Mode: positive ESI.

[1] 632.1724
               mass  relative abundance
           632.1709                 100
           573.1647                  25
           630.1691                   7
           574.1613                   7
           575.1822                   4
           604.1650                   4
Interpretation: Formula C27H24F3N7O8 ([M+H]+), rings plus double bonds: 18. No structure assigned. Retention 303 s.

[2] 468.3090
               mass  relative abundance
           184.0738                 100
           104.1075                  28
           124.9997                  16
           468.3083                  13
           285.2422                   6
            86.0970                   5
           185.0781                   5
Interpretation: lysophosphatidylcholine; LPC 14:0; C22H46NO7P; [M+H]+. The spectrum gives chain length, not branching or attachment site. Retention 352 s.

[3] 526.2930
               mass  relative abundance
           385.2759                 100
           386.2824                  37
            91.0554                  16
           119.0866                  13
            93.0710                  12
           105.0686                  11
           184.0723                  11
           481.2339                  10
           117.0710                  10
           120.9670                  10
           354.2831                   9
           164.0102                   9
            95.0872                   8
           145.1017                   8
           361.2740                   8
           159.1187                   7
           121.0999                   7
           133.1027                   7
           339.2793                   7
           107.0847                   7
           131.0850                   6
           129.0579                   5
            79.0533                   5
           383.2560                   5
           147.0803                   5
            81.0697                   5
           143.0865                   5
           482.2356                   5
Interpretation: Fragments: 386.2824 C21H41NO3P+, 385.2759 C25H37O3+. Ion formula C27H45NO7P+; adduct and structure open. Class: Glycerophospholipids. Retention 368 s.

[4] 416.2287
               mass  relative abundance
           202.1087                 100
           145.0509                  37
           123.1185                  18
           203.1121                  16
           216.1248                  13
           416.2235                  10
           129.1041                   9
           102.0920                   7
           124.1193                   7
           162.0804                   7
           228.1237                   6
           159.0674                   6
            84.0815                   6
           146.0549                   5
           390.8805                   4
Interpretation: Likely formula C20H33NO8 ([M+H]+, ion C20H34NO8+). Retention 180 s.
Possible structures for C20H33NO8 [M+H]+ (probability): COC(=O)CCC(=O)OC1CC(C)(C)N(CCOC(=O)CCC(=O)O)C(C)(C)C1 (in silico) 0.21; other 0.79

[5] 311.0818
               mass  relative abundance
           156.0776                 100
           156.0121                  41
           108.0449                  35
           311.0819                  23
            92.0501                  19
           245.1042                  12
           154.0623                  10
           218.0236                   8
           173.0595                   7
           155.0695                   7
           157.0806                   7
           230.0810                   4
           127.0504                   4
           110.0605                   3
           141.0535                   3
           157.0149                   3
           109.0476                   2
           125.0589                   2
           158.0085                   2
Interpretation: Ion formula C12H15N4O4S+; adduct and structure open. Class: Benzene and substituted derivatives. Retention 229 s.

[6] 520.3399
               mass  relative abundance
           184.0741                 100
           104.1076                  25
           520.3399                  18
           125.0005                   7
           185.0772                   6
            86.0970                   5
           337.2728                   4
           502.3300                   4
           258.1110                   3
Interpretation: Peaks explained: 184.0741 C5H15NO4P+, 104.1076 C5H14NO+. Lipid: LPC 18:2 (C26H50NO7P, [M+H]+). Retention 374 s.

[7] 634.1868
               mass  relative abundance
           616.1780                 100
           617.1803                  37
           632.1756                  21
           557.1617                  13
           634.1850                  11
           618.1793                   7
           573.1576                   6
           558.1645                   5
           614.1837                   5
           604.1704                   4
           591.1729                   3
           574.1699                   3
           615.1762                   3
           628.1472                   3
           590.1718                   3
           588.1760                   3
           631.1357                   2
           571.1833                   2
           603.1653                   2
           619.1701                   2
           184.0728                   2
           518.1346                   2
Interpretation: Main product ions: 616.1780 C31H25F3N7O2S+, 614.1837 C31H26F2N7O3S+. Ion C31H27F3N7O3S+; neutral C31H26F3N7O3S, RDBE 21; structure open. Retention 340 s.

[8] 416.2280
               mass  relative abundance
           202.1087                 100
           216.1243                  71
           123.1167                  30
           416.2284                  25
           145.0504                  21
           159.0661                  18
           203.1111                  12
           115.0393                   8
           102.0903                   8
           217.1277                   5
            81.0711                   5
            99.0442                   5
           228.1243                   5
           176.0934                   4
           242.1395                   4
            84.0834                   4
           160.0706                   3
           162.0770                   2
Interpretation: Fragments: 216.1243 C10H18NO4+, 202.1087 C9H16NO4+, 145.0504 C6H9O4+, 123.1167 C9H15+. Likely formula C20H33NO8 ([M+H]+, ion C20H34NO8+). Retention 175 s.

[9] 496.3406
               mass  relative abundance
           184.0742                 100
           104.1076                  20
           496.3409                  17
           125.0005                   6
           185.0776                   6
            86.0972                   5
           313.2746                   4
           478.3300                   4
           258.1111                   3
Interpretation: Main product ions: 184.0742 C5H15NO4P+, 125.0005 C2H6O4P+, 104.1076 C5H14NO+. Level 3: LPC 16:0 | C24H50NO7P | [M+H]+. The spectrum gives chain length, not branching or attachment site. Retention 384 s.

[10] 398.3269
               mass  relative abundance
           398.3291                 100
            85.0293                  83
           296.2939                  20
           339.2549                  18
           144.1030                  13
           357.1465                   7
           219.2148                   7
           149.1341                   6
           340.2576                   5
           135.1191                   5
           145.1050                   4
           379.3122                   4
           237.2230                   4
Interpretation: Level 3: CAR 16:1 | C23H43NO4 | [M+H]+. Retention 381 s.

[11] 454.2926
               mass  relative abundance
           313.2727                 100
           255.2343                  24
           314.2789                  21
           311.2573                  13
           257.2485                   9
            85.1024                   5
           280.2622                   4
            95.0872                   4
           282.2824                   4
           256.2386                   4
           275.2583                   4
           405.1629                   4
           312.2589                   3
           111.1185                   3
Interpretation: LPE 16:0, C21H44NO7P, [M+H]+; lysophosphatidylethanolamine by its class-specific fragments. Retention 376 s.

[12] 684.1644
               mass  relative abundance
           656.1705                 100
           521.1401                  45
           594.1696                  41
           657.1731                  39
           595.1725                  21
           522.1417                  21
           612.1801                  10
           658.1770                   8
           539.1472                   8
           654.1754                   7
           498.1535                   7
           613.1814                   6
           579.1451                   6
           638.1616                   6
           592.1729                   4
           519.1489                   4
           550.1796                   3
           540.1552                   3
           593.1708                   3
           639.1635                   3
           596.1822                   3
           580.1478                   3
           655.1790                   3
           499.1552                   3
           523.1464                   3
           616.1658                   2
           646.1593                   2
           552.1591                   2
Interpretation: Unassigned. Retention 339 s.

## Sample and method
Organism: Mus musculus
Acquired on: impact
Preparation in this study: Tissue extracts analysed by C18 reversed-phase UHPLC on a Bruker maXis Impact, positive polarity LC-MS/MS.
Treatment: Trichomonas colonization
Method: C18 RP-UHPLC positive maXis Impact
Material: vagina
MassIVE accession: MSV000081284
